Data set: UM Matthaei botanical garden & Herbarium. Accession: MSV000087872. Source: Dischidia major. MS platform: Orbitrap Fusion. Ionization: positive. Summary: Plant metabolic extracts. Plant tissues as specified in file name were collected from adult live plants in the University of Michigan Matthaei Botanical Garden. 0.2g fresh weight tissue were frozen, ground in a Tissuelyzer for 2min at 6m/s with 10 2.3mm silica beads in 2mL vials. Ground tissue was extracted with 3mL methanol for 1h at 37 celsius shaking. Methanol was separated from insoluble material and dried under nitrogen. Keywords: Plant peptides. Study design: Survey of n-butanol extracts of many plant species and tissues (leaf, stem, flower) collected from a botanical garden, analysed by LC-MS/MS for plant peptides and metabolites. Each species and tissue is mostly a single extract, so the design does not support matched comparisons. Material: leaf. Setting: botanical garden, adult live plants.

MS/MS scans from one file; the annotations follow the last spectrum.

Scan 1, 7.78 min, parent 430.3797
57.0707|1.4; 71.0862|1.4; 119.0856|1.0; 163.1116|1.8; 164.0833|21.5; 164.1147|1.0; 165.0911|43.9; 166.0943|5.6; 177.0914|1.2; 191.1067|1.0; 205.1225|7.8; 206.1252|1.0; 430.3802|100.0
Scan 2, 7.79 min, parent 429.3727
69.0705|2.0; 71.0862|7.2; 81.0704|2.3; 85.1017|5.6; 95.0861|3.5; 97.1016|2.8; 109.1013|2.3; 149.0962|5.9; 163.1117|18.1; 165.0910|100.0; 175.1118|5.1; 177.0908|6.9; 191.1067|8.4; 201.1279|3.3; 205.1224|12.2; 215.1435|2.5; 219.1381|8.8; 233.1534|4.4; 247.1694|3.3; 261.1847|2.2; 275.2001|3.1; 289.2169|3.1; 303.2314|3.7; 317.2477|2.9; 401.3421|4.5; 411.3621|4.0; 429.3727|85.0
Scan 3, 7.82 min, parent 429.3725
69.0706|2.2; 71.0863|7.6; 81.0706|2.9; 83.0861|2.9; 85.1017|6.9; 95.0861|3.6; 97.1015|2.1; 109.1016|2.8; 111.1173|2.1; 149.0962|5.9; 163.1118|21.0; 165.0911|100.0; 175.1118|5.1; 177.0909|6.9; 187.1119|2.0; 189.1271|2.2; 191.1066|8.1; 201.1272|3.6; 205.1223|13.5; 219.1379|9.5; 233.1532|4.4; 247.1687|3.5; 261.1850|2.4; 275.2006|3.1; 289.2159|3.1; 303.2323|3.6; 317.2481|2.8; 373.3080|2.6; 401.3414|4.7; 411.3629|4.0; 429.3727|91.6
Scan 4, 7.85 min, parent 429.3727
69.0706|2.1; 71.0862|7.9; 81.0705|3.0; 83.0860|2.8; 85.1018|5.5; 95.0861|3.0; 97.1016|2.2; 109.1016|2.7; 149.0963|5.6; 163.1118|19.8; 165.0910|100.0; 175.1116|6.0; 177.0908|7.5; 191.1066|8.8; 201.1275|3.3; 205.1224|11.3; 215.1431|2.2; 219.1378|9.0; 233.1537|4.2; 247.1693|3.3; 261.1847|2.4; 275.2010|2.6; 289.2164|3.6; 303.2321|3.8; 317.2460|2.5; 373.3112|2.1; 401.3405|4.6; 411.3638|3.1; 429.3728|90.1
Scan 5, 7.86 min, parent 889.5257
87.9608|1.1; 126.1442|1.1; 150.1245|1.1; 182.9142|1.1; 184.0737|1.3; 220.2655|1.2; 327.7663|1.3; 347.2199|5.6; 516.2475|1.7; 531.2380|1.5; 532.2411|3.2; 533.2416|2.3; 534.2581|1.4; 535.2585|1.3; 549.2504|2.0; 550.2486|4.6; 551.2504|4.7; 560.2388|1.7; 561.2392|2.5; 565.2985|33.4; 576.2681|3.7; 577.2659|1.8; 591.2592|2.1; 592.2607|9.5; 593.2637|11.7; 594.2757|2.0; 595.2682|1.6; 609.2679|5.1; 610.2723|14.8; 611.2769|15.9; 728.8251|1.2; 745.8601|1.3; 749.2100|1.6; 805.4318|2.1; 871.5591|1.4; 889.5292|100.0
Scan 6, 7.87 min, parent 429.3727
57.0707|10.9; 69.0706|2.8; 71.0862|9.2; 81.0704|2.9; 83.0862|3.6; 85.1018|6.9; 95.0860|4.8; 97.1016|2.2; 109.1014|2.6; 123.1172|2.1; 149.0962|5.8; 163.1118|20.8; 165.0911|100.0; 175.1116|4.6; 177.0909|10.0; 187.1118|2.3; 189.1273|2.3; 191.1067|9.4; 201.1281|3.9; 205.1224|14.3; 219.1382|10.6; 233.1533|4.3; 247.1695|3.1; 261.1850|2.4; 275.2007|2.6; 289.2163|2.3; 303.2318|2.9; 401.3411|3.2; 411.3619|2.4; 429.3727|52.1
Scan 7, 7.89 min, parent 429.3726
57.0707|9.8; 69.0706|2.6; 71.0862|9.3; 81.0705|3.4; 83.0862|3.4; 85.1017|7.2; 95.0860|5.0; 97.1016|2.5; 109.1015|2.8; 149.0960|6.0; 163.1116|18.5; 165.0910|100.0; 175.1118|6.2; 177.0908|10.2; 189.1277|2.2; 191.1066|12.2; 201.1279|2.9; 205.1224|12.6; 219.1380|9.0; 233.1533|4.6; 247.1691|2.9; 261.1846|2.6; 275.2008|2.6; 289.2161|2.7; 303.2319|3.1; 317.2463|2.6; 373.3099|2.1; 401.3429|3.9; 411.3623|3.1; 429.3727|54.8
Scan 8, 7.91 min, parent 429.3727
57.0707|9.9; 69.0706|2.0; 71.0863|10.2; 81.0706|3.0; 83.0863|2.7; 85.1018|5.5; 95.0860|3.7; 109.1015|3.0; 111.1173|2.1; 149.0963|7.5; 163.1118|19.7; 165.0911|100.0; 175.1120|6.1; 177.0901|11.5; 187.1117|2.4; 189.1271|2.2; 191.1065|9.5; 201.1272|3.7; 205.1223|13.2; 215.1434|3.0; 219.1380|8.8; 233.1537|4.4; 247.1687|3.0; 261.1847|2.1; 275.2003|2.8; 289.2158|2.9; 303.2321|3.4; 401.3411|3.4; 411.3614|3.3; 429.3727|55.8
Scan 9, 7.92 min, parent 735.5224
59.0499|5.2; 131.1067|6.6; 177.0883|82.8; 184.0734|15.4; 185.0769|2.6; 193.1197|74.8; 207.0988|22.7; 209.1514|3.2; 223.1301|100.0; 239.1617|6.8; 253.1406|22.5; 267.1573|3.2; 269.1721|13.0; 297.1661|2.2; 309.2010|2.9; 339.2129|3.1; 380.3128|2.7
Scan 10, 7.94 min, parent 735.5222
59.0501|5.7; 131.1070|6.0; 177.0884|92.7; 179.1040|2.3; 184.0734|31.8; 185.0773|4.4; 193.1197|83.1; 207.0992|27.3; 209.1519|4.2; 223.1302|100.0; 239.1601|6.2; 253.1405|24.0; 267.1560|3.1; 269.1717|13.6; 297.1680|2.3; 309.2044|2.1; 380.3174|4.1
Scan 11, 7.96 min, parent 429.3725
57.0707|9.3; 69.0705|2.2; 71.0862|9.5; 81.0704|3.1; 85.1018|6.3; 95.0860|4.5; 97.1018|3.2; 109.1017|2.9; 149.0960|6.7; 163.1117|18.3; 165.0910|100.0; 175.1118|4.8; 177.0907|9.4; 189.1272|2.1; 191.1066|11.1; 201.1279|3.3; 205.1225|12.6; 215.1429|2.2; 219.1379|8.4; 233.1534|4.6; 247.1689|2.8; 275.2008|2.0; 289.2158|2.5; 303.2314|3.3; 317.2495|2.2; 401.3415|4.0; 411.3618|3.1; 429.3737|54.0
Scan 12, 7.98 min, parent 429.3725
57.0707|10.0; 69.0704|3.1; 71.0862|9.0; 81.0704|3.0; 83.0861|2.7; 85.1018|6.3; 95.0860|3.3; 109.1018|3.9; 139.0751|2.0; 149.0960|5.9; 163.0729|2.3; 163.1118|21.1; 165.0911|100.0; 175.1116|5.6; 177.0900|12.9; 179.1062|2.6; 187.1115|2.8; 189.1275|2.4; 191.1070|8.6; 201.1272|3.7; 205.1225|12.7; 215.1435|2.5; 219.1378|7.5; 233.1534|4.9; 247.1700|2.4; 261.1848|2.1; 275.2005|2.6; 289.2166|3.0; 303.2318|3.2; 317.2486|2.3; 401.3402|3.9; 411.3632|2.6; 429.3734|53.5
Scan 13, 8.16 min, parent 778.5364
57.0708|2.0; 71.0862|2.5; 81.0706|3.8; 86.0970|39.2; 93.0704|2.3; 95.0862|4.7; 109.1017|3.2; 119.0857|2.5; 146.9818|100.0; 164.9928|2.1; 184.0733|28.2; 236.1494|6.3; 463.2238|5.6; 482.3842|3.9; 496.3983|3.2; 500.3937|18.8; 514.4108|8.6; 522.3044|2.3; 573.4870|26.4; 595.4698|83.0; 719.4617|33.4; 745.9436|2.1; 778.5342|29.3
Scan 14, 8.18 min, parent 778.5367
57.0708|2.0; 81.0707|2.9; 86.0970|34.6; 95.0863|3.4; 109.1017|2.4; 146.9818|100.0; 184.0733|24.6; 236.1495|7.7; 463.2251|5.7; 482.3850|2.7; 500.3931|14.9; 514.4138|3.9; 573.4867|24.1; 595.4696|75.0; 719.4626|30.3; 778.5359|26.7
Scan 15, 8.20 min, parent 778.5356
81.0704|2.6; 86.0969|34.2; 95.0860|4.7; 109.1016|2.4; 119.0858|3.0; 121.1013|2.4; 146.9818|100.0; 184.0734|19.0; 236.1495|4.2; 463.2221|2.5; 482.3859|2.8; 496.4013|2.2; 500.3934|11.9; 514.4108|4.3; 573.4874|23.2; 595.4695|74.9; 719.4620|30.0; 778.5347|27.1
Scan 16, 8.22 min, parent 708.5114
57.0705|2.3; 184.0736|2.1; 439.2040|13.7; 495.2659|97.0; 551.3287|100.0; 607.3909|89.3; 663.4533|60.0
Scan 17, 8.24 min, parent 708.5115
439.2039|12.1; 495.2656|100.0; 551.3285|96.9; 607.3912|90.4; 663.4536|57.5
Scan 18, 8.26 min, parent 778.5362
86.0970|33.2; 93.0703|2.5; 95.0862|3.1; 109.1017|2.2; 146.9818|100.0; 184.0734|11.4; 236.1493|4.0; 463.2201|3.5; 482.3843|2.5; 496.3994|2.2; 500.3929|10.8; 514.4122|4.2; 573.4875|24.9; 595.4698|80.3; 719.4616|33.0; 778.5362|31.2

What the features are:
1 (430.3797): No annotation.
2 (429.3727): Ion formula C29H49O2+; adduct and structure open. Class: Prenol lipids.
Assigned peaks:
- 71.0862 C5H11+
- 85.1017 C6H13+
- 149.0962 C10H13O+
- 163.1117 C11H15O+
- 165.0910 C10H13O2+
- 175.1118 C12H15O+
- 177.0908 C11H13O2+
- 191.1067 C12H15O2+
- 205.1224 C13H17O2+
- 219.1381 C14H19O2+
- 233.1534 C15H21O2+
- 401.3421 C27H45O2+ (loss of C2H4)
- 411.3621 C29H47O+ (loss of H2O)
- 429.3727 precursor
3 (429.3725): Ion formula C29H49O2+; adduct and structure open. Class: Prenol lipids.
Assigned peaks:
- 71.0863 C5H11+
- 85.1017 C6H13+
- 149.0962 C10H13O+
- 163.1118 C11H15O+
- 165.0911 C10H13O2+
- 175.1118 C12H15O+
- 177.0909 C11H13O2+
- 191.1066 C12H15O2+
- 205.1223 C13H17O2+
- 219.1379 C14H19O2+
- 233.1532 C15H21O2+
- 401.3414 C27H45O2+ (loss of C2H4)
- 411.3629 C29H47O+ (loss of H2O)
- 429.3727 precursor
4 (429.3727): Ion formula C29H49O2+; adduct and structure open. Class: Prenol lipids.
Assigned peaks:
- 71.0862 C5H11+
- 85.1018 C6H13+
- 149.0963 C10H13O+
- 163.1118 C11H15O+
- 165.0910 C10H13O2+
- 175.1116 C12H15O+
- 177.0908 C11H13O2+
- 191.1066 C12H15O2+
- 205.1224 C13H17O2+
- 219.1378 C14H19O2+
- 233.1537 C15H21O2+
- 401.3405 C27H45O2+ (loss of C2H4)
- 429.3728 precursor
5 (889.5257): Not annotated.
6 (429.3727): Ion formula C29H49O2+; adduct and structure open.
Assigned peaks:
- 57.0707 C4H9+
- 71.0862 C5H11+
- 85.1018 C6H13+
- 95.0860 C7H11+
- 149.0962 C10H13O+
- 163.1118 C11H15O+
- 165.0911 C10H13O2+
- 175.1116 C12H15O+
- 177.0909 C11H13O2+
- 191.1067 C12H15O2+
- 205.1224 C13H17O2+
- 219.1382 C14H19O2+
- 233.1533 C15H21O2+
- 429.3727 precursor
7 (429.3726): Ion formula C29H49O2+; adduct and structure open.
Assigned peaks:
- 57.0707 C4H9+
- 71.0862 C5H11+
- 85.1017 C6H13+
- 95.0860 C7H11+
- 149.0960 C10H13O+
- 163.1116 C11H15O+
- 165.0910 C10H13O2+
- 175.1118 C12H15O+
- 177.0908 C11H13O2+
- 191.1066 C12H15O2+
- 205.1224 C13H17O2+
- 219.1380 C14H19O2+
- 233.1533 C15H21O2+
- 429.3727 precursor
8 (429.3727): Ion formula C29H49O2+; adduct and structure open.
Assigned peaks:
- 57.0707 C4H9+
- 71.0863 C5H11+
- 85.1018 C6H13+
- 149.0963 C10H13O+
- 163.1118 C11H15O+
- 165.0911 C10H13O2+
- 175.1120 C12H15O+
- 191.1065 C12H15O2+
- 205.1223 C13H17O2+
- 219.1380 C14H19O2+
- 233.1537 C15H21O2+
- 429.3727 precursor
9 (735.5224): Not annotated.
10 (735.5222): Not annotated.
11 (429.3725): Ion formula C29H49O2+; adduct and structure open. Class: Prenol lipids.
Assigned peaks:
- 57.0707 C4H9+
- 71.0862 C5H11+
- 85.1018 C6H13+
- 95.0860 C7H11+
- 149.0960 C10H13O+
- 163.1117 C11H15O+
- 165.0910 C10H13O2+
- 175.1118 C12H15O+
- 177.0907 C11H13O2+
- 191.1066 C12H15O2+
- 205.1225 C13H17O2+
- 219.1379 C14H19O2+
- 233.1534 C15H21O2+
- 401.3415 C27H45O2+ (loss of C2H4)
- 429.3737 precursor
12 (429.3725): Ion formula C29H49O2+; adduct and structure open.
Assigned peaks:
- 57.0707 C4H9+
- 71.0862 C5H11+
- 85.1018 C6H13+
- 149.0960 C10H13O+
- 163.1118 C11H15O+
- 165.0911 C10H13O2+
- 175.1116 C12H15O+
- 191.1070 C12H15O2+
- 205.1225 C13H17O2+
- 219.1378 C14H19O2+
- 233.1534 C15H21O2+
- 429.3734 precursor
13 (778.5364): Ion C42H78NNaO8P+, likely [M+Na]+ of C42H78NO8P; structure open.
Assigned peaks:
- 86.0970 C5H12N+
- 95.0862 C7H11+
- 146.9818 C2H5NaO4P+
- 236.1494 C10H22NO5+
- 463.2238 C23H37NaO6P+
- 719.4617 C39H69NaO8P+ (loss of C3H9N)
- 778.5342 precursor
14 (778.5367): Ion C42H78NNaO8P+, likely [M+Na]+ of C42H78NO8P; structure open.
Assigned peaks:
- 86.0970 C5H12N+
- 146.9818 C2H5NaO4P+
- 236.1495 C10H22NO5+
- 719.4626 C39H69NaO8P+ (loss of C3H9N)
- 778.5359 precursor
15 (778.5356): Ion C42H78NNaO8P+, likely [M+Na]+ of C42H78NO8P; structure open.
Assigned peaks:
- 86.0969 C5H12N+
- 95.0860 C7H11+
- 146.9818 C2H5NaO4P+
- 236.1495 C10H22NO5+
- 719.4620 C39H69NaO8P+ (loss of C3H9N)
- 778.5347 precursor
16 (708.5114): No annotation.
17 (708.5115): Not annotated.
18 (778.5362): Ion C42H78NNaO8P+, likely [M+Na]+ of C42H78NO8P; structure open.
Assigned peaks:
- 86.0970 C5H12N+
- 146.9818 C2H5NaO4P+
- 236.1493 C10H22NO5+
- 719.4616 C39H69NaO8P+ (loss of C3H9N)
- 778.5362 precursor
